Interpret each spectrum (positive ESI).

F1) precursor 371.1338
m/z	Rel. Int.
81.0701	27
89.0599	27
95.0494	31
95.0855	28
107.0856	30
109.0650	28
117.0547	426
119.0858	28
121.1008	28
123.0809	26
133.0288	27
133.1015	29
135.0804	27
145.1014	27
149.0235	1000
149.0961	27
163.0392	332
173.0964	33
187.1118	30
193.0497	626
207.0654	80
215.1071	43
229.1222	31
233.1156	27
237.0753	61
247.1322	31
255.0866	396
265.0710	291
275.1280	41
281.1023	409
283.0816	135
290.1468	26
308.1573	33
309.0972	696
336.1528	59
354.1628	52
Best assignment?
Ion C17H23O9+, likely [M+H]+ of C17H22O9; structure open. Likely class: Benzene and substituted derivatives. Observed at 390 s.
Peak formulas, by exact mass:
309.0972 = C15H17O7+ loss of C2H6O2
283.0816 = C13H15O7+ loss of C4H8O2
281.1023 = C14H17O6+ loss of C3H6O3
275.1280 = C16H19O4+ loss of CH4O5
265.0710 = C13H13O6+
255.0866 = C12H15O6+
237.0753 = C12H13O5+
215.1071 = C14H15O2+
207.0654 = C11H11O4+
193.0497 = C10H9O4+
163.0392 = C9H7O3+
149.0235 = C8H5O3+
117.0547 = C5H9O3+

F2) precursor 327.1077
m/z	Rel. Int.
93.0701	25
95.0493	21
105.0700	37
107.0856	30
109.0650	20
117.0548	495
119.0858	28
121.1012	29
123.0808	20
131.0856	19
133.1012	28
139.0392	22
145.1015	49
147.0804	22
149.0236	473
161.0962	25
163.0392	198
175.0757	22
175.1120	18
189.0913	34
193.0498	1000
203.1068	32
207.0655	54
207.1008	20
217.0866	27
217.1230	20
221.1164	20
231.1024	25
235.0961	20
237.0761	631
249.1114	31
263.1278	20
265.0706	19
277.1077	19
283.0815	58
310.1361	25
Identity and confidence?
Ion C15H19O8+, likely [M+H]+ of C15H18O8; structure open. Observed at 379 s.
Peak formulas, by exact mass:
283.0815 = C13H15O7+ loss of C2H4O
237.0761 = C12H13O5+ loss of C3H6O3
207.0655 = C11H11O4+
193.0498 = C10H9O4+
163.0392 = C9H7O3+
149.0236 = C8H5O3+
145.1015 = C11H13+
117.0548 = C5H9O3+

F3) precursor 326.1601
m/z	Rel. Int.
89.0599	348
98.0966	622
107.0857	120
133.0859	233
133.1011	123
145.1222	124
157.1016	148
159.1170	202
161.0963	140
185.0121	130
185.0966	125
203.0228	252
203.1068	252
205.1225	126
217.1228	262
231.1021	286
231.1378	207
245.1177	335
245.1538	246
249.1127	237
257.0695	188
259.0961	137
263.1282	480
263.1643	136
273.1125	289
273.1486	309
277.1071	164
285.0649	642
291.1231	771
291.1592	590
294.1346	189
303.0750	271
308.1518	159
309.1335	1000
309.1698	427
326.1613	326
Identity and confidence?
Ion formula C16H24NO6+; adduct and structure open. Observed at 372 s.
Peak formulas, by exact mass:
326.1613 = precursor
309.1335 = C16H21O6+ loss of NH3
294.1346 = C15H20NO5+ loss of CH4O
291.1231 = C16H19O5+ loss of H2O + NH3
277.1071 = C15H17O5+ loss of CH7NO
273.1125 = C16H17O4+ loss of 2 H2O + NH3
263.1282 = C15H19O4+ loss of CH5NO2
259.0961 = C15H15O4+ loss of CH9NO2
249.1127 = C14H17O4+ loss of C2H7NO2
245.1177 = C15H17O3+ loss of CH7NO3
231.1378 = C15H19O2+ loss of CH5NO4
231.1021 = C14H15O3+ loss of C2H9NO3
217.1228 = C14H17O2+
205.1225 = C13H17O2+
203.1068 = C13H15O2+
185.0966 = C13H13O+
161.0963 = C11H13O+
159.1170 = C12H15+
157.1016 = C12H13+
145.1222 = C8H17O2+
133.1011 = C10H13+
133.0859 = C6H13O3+
107.0857 = C8H11+
89.0599 = C4H9O2+

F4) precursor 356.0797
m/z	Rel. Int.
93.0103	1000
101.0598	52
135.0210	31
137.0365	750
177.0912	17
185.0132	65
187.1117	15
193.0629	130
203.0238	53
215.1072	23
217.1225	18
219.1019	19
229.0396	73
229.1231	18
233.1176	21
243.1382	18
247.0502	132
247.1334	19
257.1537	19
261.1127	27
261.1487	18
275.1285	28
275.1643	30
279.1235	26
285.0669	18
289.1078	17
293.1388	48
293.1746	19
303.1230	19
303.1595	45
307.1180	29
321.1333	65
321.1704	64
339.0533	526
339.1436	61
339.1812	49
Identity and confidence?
Ion C11H25Cl3NO5+, likely [M+NH4]+ of C11H21Cl3O5; structure open. Likely class: Glycerolipids. Observed at 392 s.
Possible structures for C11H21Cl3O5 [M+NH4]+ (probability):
OC(CCl)COCCOCC(CCl)OCC(O)CCl: 10%
something else: 90%
Peak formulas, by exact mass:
339.0533 = C11H22Cl3O5+ loss of NH3
247.0502 = C8H17Cl2O4+
229.0396 = C8H15Cl2O3+
203.0238 = C6H13Cl2O3+
193.0629 = C8H14ClO3+
185.0132 = C6H11Cl2O2+
137.0365 = C5H10ClO2+
101.0598 = C5H9O2+
93.0103 = C3H6ClO+

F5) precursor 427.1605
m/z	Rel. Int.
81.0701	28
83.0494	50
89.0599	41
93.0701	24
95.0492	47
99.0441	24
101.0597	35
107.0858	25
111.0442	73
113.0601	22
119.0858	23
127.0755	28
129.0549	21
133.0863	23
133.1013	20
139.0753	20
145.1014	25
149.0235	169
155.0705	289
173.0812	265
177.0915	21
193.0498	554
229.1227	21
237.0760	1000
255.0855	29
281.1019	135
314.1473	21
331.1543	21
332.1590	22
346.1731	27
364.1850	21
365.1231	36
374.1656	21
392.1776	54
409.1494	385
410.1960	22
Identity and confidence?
Ion C20H27O10+, likely [M+H]+ of C20H26O10; structure open. Observed at 405 s.
Peak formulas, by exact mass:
409.1494 = C20H25O9+ loss of H2O
281.1019 = C14H17O6+
237.0760 = C12H13O5+
193.0498 = C10H9O4+
173.0812 = C8H13O4+
155.0705 = C8H11O3+
149.0235 = C8H5O3+
111.0442 = C6H7O2+
95.0492 = C6H7O+
89.0599 = C4H9O2+
83.0494 = C5H7O+

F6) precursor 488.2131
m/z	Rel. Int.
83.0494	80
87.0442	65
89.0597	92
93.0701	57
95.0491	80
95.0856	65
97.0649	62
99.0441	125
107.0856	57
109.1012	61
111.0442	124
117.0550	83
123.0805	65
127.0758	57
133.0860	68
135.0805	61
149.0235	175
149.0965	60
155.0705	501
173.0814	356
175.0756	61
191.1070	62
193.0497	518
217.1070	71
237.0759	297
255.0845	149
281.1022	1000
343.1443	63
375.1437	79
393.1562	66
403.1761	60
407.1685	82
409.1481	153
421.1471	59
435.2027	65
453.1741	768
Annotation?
Ion C22H34NO11+, likely [M+NH4]+ of C22H30O11; structure open. Observed at 416 s.
Peak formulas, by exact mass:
453.1741 = C22H29O10+ loss of H2O + NH3
409.1481 = C20H25O9+ loss of C2H9NO2
393.1562 = C20H25O8+ loss of C2H9NO3
375.1437 = C20H23O7+
281.1022 = C14H17O6+
237.0759 = C12H13O5+
217.1070 = C10H17O5+
193.0497 = C10H9O4+
191.1070 = C12H15O2+
175.0756 = C11H11O2+
173.0814 = C8H13O4+
155.0705 = C8H11O3+
149.0965 = C10H13O+
149.0235 = C8H5O3+
135.0805 = C9H11O+
133.0860 = C6H13O3+
127.0758 = C7H11O2+
123.0805 = C8H11O+
117.0550 = C5H9O3+
111.0442 = C6H7O2+
109.1012 = C8H13+
107.0856 = C8H11+
99.0441 = C5H7O2+
97.0649 = C6H9O+
95.0856 = C7H11+
95.0491 = C6H7O+
93.0701 = C7H9+
89.0597 = C4H9O2+
87.0442 = C4H7O2+
83.0494 = C5H7O+

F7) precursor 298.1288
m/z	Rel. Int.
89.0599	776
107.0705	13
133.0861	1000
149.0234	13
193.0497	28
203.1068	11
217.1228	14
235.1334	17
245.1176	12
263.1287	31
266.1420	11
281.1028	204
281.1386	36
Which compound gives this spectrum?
Ion C14H20NO6+, likely [M+NH4]+ of C14H16O6; structure open. Observed at 374 s.
Possible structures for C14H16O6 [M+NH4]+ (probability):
O=C1OCCOCCOCCOC(=O)c2ccccc21 (in silico): 13%
O=C1OCCOCCOCCOC(=O)c2cccc1c2: 8%
O=C1OCCOCCOCCOC(=O)c2ccc1cc2: 4%
something else: 75%
Peak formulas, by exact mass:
281.1028 = C14H17O6+ loss of NH3
133.0861 = C6H13O3+
89.0599 = C4H9O2+

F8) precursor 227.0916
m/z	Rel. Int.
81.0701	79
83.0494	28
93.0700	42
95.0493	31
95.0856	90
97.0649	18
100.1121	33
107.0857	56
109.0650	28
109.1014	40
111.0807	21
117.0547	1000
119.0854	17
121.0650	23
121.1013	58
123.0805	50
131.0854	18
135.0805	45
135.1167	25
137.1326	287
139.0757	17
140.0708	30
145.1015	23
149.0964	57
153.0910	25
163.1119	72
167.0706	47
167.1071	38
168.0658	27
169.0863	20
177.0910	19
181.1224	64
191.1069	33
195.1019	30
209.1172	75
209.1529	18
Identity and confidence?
Ion formula C11H15O5+; adduct and structure open. Observed at 388 s.
Peak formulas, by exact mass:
167.0706 = C9H11O3+ loss of C2H4O2
149.0964 = C10H13O+ loss of CH2O4
135.0805 = C9H11O+ loss of C2H4O4
123.0805 = C8H11O+
121.1013 = C9H13+
117.0547 = C5H9O3+
107.0857 = C8H11+
95.0856 = C7H11+
93.0700 = C7H9+
81.0701 = C6H9+

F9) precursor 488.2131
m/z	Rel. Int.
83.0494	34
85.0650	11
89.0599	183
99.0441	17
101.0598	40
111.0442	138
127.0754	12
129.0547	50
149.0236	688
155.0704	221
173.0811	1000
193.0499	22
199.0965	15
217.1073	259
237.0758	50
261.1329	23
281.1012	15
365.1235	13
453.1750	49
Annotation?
Ion C22H34NO11+, likely [M+NH4]+ of C22H30O11; structure open. Likely class: Carboxylic acids and derivatives. Observed at 391 s.
Peak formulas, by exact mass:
453.1750 = C22H29O10+ loss of H2O + NH3
237.0758 = C12H13O5+
217.1073 = C10H17O5+
173.0811 = C8H13O4+
155.0704 = C8H11O3+
149.0236 = C8H5O3+
129.0547 = C6H9O3+
111.0442 = C6H7O2+
101.0598 = C5H9O2+
89.0599 = C4H9O2+

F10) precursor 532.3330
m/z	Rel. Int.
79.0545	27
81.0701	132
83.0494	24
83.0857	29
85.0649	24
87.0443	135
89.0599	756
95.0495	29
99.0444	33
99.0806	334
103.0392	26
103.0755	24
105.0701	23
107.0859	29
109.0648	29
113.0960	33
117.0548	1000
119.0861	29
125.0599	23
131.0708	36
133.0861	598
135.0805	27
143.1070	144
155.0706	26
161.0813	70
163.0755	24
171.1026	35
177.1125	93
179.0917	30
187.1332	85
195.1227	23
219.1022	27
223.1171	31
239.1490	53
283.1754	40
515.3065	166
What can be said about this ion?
Ion C23H50NO12+, likely [M+NH4]+ of C23H46O12; structure open. Observed at 360 s.
Peak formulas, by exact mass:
515.3065 = C23H47O12+ loss of NH3
239.1490 = C10H23O6+
187.1332 = C10H19O3+
177.1125 = C8H17O4+
161.0813 = C7H13O4+
143.1070 = C8H15O2+
133.0861 = C6H13O3+
117.0548 = C5H9O3+
99.0806 = C6H11O+
89.0599 = C4H9O2+
87.0443 = C4H7O2+
81.0701 = C6H9+

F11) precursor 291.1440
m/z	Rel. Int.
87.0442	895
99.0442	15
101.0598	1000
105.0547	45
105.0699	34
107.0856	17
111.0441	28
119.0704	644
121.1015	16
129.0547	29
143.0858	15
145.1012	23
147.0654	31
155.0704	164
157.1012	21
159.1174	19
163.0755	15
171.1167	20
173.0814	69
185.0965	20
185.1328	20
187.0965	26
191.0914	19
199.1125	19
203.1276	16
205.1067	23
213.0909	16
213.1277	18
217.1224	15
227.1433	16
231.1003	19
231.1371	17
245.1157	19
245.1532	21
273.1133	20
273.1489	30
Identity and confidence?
Ion C13H23O7+, likely [M+H]+ of C13H22O7; structure open. Observed at 380 s.
Peak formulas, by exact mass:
173.0814 = C8H13O4+
155.0704 = C8H11O3+
119.0704 = C5H11O3+
105.0547 = C4H9O3+
101.0598 = C5H9O2+
87.0442 = C4H7O2+

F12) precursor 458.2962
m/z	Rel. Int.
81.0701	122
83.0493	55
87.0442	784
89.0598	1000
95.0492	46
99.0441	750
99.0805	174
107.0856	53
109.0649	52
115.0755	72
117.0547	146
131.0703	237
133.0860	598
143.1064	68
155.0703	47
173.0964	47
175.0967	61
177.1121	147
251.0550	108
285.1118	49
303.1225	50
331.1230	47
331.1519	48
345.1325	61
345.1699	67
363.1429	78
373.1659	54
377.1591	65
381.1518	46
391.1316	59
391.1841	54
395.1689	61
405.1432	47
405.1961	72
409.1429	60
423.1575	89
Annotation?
Ion C20H44NO10+, likely [M+NH4]+ of C20H40O10; structure open. Observed at 415 s.
Peak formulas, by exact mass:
177.1121 = C8H17O4+
175.0967 = C8H15O4+
173.0964 = C12H13O+
155.0703 = C8H11O3+
143.1064 = C8H15O2+
133.0860 = C6H13O3+
131.0703 = C6H11O3+
117.0547 = C5H9O3+
115.0755 = C6H11O2+
109.0649 = C7H9O+
107.0856 = C8H11+
99.0805 = C6H11O+
99.0441 = C5H7O2+
95.0492 = C6H7O+
89.0598 = C4H9O2+
87.0442 = C4H7O2+
83.0493 = C5H7O+
81.0701 = C6H9+

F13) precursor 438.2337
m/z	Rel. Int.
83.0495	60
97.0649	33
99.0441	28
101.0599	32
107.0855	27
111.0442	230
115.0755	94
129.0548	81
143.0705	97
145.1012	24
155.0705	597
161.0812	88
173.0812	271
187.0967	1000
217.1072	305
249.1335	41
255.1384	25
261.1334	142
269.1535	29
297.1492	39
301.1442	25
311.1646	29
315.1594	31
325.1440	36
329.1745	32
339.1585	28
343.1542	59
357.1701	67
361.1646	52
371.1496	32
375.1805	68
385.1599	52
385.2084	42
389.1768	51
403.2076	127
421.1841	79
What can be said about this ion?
Ion C19H36NO10+, likely [M+NH4]+ of C19H32O10; structure open. Likely class: Carboxylic acids and derivatives. Observed at 429 s.
Peak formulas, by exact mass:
385.2084 = C16H33O10+ loss of C3H3N
261.1334 = C12H21O6+
249.1335 = C11H21O6+
217.1072 = C10H17O5+
187.0967 = C9H15O4+
173.0812 = C8H13O4+
161.0812 = C7H13O4+
155.0705 = C8H11O3+
143.0705 = C7H11O3+
129.0548 = C6H9O3+
115.0755 = C6H11O2+
111.0442 = C6H7O2+
83.0495 = C5H7O+

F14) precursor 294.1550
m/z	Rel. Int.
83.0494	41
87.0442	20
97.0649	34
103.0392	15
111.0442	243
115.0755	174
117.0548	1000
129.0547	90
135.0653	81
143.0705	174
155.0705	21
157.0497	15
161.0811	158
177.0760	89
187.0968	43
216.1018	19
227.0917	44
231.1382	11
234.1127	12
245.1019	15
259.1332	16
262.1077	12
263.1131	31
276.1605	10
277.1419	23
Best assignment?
Ion C12H24NO7+, likely [M+NH4]+ of C12H20O7; structure open. Observed at 402 s.
Peak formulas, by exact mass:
227.0917 = C11H15O5+ loss of CH9NO2
187.0968 = C9H15O4+
177.0760 = C7H13O5+
161.0811 = C7H13O4+
143.0705 = C7H11O3+
135.0653 = C5H11O4+
129.0547 = C6H9O3+
117.0548 = C5H9O3+
115.0755 = C6H11O2+
111.0442 = C6H7O2+
83.0494 = C5H7O+

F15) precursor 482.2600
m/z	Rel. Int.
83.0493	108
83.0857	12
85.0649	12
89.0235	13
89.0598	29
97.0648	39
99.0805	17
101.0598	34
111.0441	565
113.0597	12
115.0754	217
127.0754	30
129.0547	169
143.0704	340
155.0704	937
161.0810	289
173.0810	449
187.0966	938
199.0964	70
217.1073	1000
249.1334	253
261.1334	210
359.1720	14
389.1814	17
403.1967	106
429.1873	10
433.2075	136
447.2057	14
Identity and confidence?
Ion C21H40NO11+, likely [M+NH4]+ of C21H36O11; structure open. Observed at 435 s.
Peak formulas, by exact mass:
433.2075 = C20H33O10+ loss of CH7NO
403.1967 = C19H31O9+ loss of C2H9NO2
261.1334 = C12H21O6+
249.1334 = C11H21O6+
217.1073 = C10H17O5+
199.0964 = C10H15O4+
187.0966 = C9H15O4+
173.0810 = C8H13O4+
161.0810 = C7H13O4+
155.0704 = C8H11O3+
143.0704 = C7H11O3+
129.0547 = C6H9O3+
115.0754 = C6H11O2+
111.0441 = C6H7O2+
83.0493 = C5H7O+

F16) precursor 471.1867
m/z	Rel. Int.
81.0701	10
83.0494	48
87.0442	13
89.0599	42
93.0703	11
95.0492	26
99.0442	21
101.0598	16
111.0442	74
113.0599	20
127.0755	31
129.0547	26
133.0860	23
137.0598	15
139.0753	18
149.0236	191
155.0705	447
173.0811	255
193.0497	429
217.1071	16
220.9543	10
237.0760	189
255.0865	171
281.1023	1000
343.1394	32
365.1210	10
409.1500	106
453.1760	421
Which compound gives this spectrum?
Best ion formula, uncertain: C22H31O11+. Observed at 413 s.
Peak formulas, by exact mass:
453.1760 = C22H29O10+ loss of H2O
409.1500 = C20H25O9+ loss of C2H6O2
281.1023 = C14H17O6+
255.0865 = C12H15O6+
237.0760 = C12H13O5+
193.0497 = C10H9O4+
173.0811 = C8H13O4+
155.0705 = C8H11O3+
149.0236 = C8H5O3+
111.0442 = C6H7O2+
89.0599 = C4H9O2+
83.0494 = C5H7O+

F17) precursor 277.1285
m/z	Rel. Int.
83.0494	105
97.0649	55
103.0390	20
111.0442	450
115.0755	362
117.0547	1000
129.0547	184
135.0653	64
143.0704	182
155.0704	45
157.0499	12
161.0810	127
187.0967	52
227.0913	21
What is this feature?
Ion C12H21O7+, likely [M+H]+ of C12H20O7; structure open. Observed at 384 s.
Peak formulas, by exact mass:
187.0967 = C9H15O4+ loss of C3H6O3
161.0810 = C7H13O4+
155.0704 = C8H11O3+
143.0704 = C7H11O3+
135.0653 = C5H11O4+
129.0547 = C6H9O3+
117.0547 = C5H9O3+
115.0755 = C6H11O2+
111.0442 = C6H7O2+
97.0649 = C6H9O+
83.0494 = C5H7O+

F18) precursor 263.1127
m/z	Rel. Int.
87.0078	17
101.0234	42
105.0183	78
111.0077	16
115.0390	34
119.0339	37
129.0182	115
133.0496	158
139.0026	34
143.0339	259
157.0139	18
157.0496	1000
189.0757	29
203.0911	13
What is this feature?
Ion C11H19O7+, likely [M+H]+ of C11H18O7; structure open. Likely class: Carboxylic acids and derivatives. Observed at 358 s.
Peak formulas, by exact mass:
157.0496 = C7H9O4+
143.0339 = C6H7O4+
133.0496 = C5H9O4+
129.0182 = C5H5O4+
105.0183 = C3H5O4+
101.0234 = C4H5O3+

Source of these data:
Source given for the study: environmental samples
MS platform: Q Exactive
Study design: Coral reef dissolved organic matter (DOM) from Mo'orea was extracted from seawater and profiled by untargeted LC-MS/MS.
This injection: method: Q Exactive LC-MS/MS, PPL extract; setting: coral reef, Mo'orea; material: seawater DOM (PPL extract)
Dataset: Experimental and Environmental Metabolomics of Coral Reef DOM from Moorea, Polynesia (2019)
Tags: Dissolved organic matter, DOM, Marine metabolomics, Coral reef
